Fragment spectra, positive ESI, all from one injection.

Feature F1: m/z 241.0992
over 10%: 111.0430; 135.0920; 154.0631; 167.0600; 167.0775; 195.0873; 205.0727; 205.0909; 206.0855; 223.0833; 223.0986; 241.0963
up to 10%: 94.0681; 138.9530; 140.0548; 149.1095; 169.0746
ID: Unassigned. RT 279 s.

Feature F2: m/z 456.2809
over 10%: 72.0836; 83.0593; 84.0467; 86.0973 [C5H12N+]; 101.0693; 116.0708 [C5H10NO2+]; 132.0992; 185.1634; 213.1445; 213.1579; 226.1199 [C10H16N3O3+]; 227.0993 [C5H15N4O6+]; 244.1286 [C10H18N3O4+]; 341.1638; 341.2078 [C17H29N2O5+ loss of C4H9N3O]; 341.2274; 363.0940; 364.1005
up to 10%: 56.0507; 70.0684; 201.0125; 230.1678; 242.1389 [C12H20NO4+]; 270.1291; 395.1002
ID: Ion C21H38N5O6+, likely [M+H]+ of C21H37N5O6; structure open. Class: Carboxylic acids and derivatives. Estimated probability 0.94. RT 246 s.

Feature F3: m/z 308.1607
over 10%: 115.0857; 120.0803 [C8H10N+ loss of C7H12N2O4]; 143.0801; 166.0871 [C9H12NO2+ loss of C6H10N2O2]; 237.1252 [C15H15N3+•]
up to 10%: 87.0916 [C4H11N2+]; 103.0561; 103.0643; 131.0453; 308.1602 [C15H22N3O4+ precursor]
ID: Ion C15H22N3O4+, likely [M+H]+ of C15H21N3O4; structure open. Estimated probability 0.96. RT 262 s.

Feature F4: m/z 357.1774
over 10%: 69.0695 [C5H9+]; 72.0844; 84.0444 [C4H6NO+]; 86.0961 [C5H12N+]; 87.0548 [C3H7N2O+]; 108.0453 [C6H6NO+]; 110.0244 [C5H4NO2+]; 124.0378; 132.1003; 136.0400 [C7H6NO2+]; 139.0499 [C6H7N2O2+]; 141.1012; 155.0838; 155.1194; 166.0840; 181.0566; 183.1162; 209.0580 [C12H7N3O+•]; 226.0814 [C9H12N3O4+ loss of C6H13NO2]; 229.1205 [C13H15N3O+•]; 235.0711; 246.1481 [C13H18N4O+•]; 263.0677; 276.1572; 294.1442 [C14H20N3O4+ loss of CH5NO2]; 311.1753; 339.1415 [C15H21N3O6+•]; 357.1741 [C15H25N4O6+ precursor]
up to 10%: 115.0356; 130.9989; 173.0967 [C12H13O+ loss of C3H12N4O5]; 191.0195; 200.1451; 212.0846; 238.0818 [C10H12N3O4+ loss of C5H13NO2]; 312.1519
ID: Ion C15H25N4O6+, likely [M+H]+ of C15H24N4O6; structure open. Estimated probability 0.93. RT 284 s.

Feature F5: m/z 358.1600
over 10%: 74.0253; 84.0451 [C4H6NO+]; 86.0978; 88.0403 [C3H6NO2+]; 116.0335 [C4H6NO3+]; 129.0673; 134.0446 [C4H8NO4+]; 141.0666 [C6H9N2O2+]; 197.1279 [C10H17N2O2+ loss of C5H7NO5]; 225.1283; 341.0899
up to 10%: 124.0389; 152.1071 [C9H14NO+]; 165.0672; 169.1299; 247.1295; 340.1473; 358.1609 [C15H24N3O7+ precursor]
ID: Ion C15H24N3O7+, likely [M+H]+ of C15H23N3O7; structure open. Estimated probability 0.92. RT 243 s.
Chance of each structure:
- CC(C)CC(NC(=O)C1CCC(=O)N1)C(=O)NC(CC(=O)O)C(=O)O as [M+H]+ (in silico): 16%
- Glu-Leu-Asp, CC(C)CC(NC(=O)C(N)CCC(=O)O)C(=O)NC(CC(=O)O)C(=O)O as [M+H-H2O]+: 4%
- something else: 80%

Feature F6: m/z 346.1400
over 10%: 130.0672; 143.0728 [C10H9N+•]; 158.0961 [C11H12N+ loss of C6H8N2O5]; 167.0726 [C12H9N+•]; 168.0832; 329.1109
up to 10%: 86.0977; 97.0419; 99.0101; 115.0536; 117.0604; 128.0577; 131.0882; 142.0588; 143.0406; 144.0787; 155.0664; 156.0806 [C11H10N+ loss of C6H10N2O5]; 159.0868; 170.0531; 170.0963; 171.0397 [C6H7N2O4+ loss of C11H13NO]; 184.0736; 184.0880; 185.1069 [C12H13N2+ loss of C5H7NO5]; 196.0711 [C8H10N3O3+ loss of C9H10O2]; 196.0782; 199.1852; 215.1518; 227.1716; 346.1366 [C17H20N3O5+ precursor]
ID: Ion C17H20N3O5+, likely [M+H]+ of C17H19N3O5; structure open. Class: Carboxylic acids and derivatives. Estimated probability 0.97. RT 285 s.
Chance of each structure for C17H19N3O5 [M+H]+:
- CC1NC(C(=O)NC(CC(=O)O)C(=O)O)Cc2c1[nH]c1ccccc21 (in silico): 14%
- something else: 86%

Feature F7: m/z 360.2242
over 10%: 70.0677; 86.0983; 158.0920 [C6H12N3O2+]; 158.1169; 175.1204; 360.2257 [C15H30N5O5+ precursor]
up to 10%: 60.0593; 69.0728; 72.0821; 85.0290; 102.0557 [C4H8NO2+]; 112.0857; 115.0863; 116.0718 [C5H10NO2+]; 130.0980 [C5H12N3O+]; 156.1192; 186.1140; 298.1675; 298.1858; 342.2308; 343.2033
ID: Ion C15H30N5O5+, likely [M+H]+ of C15H29N5O5; structure open. Estimated probability 0.92. RT 219 s.

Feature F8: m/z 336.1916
over 10%: 72.0844; 103.0515; 120.0809 [C8H10N+]; 219.1463; 247.1442 [C14H19N2O2+ loss of C3H7NO2]
up to 10%: 103.0643; 132.1026 [C6H14NO2+]; 151.0798; 189.1199; 189.1252; 245.0769; 318.1901; 336.1866
ID: Ion C17H26N3O4+, likely [M+H]+ of C17H25N3O4; structure open. Estimated probability 0.96. RT 258 s.
Chance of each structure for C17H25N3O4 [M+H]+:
- Phe-Val-Ala, CC(NC(=O)C(NC(=O)C(N)Cc1ccccc1)C(C)C)C(=O)O: 38%
- something else: 62%

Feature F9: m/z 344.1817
over 10%: 56.0529; 74.0626; 84.0453 [C4H6NO+]; 86.0976; 98.9863; 102.0558 [C4H8NO2+]; 120.0652 [C4H10NO3+]; 141.0658 [C6H9N2O2+]; 197.1281 [C10H17N2O2+ loss of C5H9NO4]; 225.1262 [C14H15N3+•]; 243.1344 [C11H19N2O4+ loss of C4H7NO2]; 298.1361; 326.1700 [C15H24N3O5+ loss of H2O]; 327.0704
up to 10%: 57.0372; 69.0725; 99.0561 [C4H7N2O+]; 99.9529; 125.0746; 129.0625; 129.0713; 130.0594; 142.0529; 152.0632; 152.1093; 157.0661; 215.1354; 215.1536 [C14H19N2+ loss of CH7NO6]; 227.0687; 233.1484; 263.0703; 298.1539; 326.1396
ID: Composition C15H26N3O6+; not identified further. Estimated probability 1.00. RT 276 s.

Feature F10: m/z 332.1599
over 10%: 143.0718; 158.0958 [C11H12N+ loss of C6H10N2O4]; 168.0796; 185.1063; 196.0718 [C8H10N3O3+ loss of C9H12O]
up to 10%: 115.0543; 117.0566; 128.0544; 129.0697; 130.0529; 130.0651 [C9H8N+]; 142.0632; 144.0803 [C10H10N+ loss of C7H12N2O4]; 155.0660; 156.0802 [C11H10N+ loss of C6H12N2O4]; 157.0618 [C6H9N2O3+ loss of C11H13NO]; 157.0870; 158.0547; 159.0870; 167.0744; 170.0580; 170.0702; 170.0949; 184.0760 [C12H10NO+ loss of C5H12N2O3]; 314.1039; 315.1258
ID: Ion C17H22N3O4+, likely [M+H]+ of C17H21N3O4; structure open. Estimated probability 0.90. RT 238 s.
Chance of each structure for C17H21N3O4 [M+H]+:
- CC1NC(C(=O)NC(C(=O)O)C(C)O)Cc2c1[nH]c1ccccc21 (in silico): 20%
- something else: 80%

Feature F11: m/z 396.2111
over 10%: 86.0986; 142.1203; 165.0572 [C12H7N+•]; 187.1460; 215.1409 [C13H20NaO+ loss of C4H11N3O5]; 295.1680
up to 10%: 56.0534; 74.0620; 101.0727; 116.0681; 126.1240; 142.1345; 143.1181 [C7H15N2O+]; 147.0908; 149.0278; 191.1173; 297.1108; 304.1088
ID: Ion C17H31N3NaO6+, likely [M+Na]+ of C17H31N3O6; structure open. Another ion of the same compound would help confirm this. Estimated probability 0.91. RT 248 s.

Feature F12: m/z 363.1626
over 10%: 132.0487; 201.0106; 232.0648; 250.0810 [C9H13N3NaO4+ loss of C6H11NO]; 271.0500; 303.1424 [C13H20N4NaO3+ loss of C2H4O2]; 363.1657 [C15H24N4NaO5+ precursor]
up to 10%: 74.0642; 98.9824; 113.0198; 155.0370; 204.0778; 304.1371
ID: Ion C15H24N4NaO5+, likely [M+Na]+ of C15H24N4O5; structure open. Another ion of the same compound would help confirm this. Estimated probability 0.93. RT 248 s.

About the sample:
Source given for the study: vinegar
Instrument: Agilent 5977B,  TripleTOF5600
This injection: material: commercial vinegar
Project: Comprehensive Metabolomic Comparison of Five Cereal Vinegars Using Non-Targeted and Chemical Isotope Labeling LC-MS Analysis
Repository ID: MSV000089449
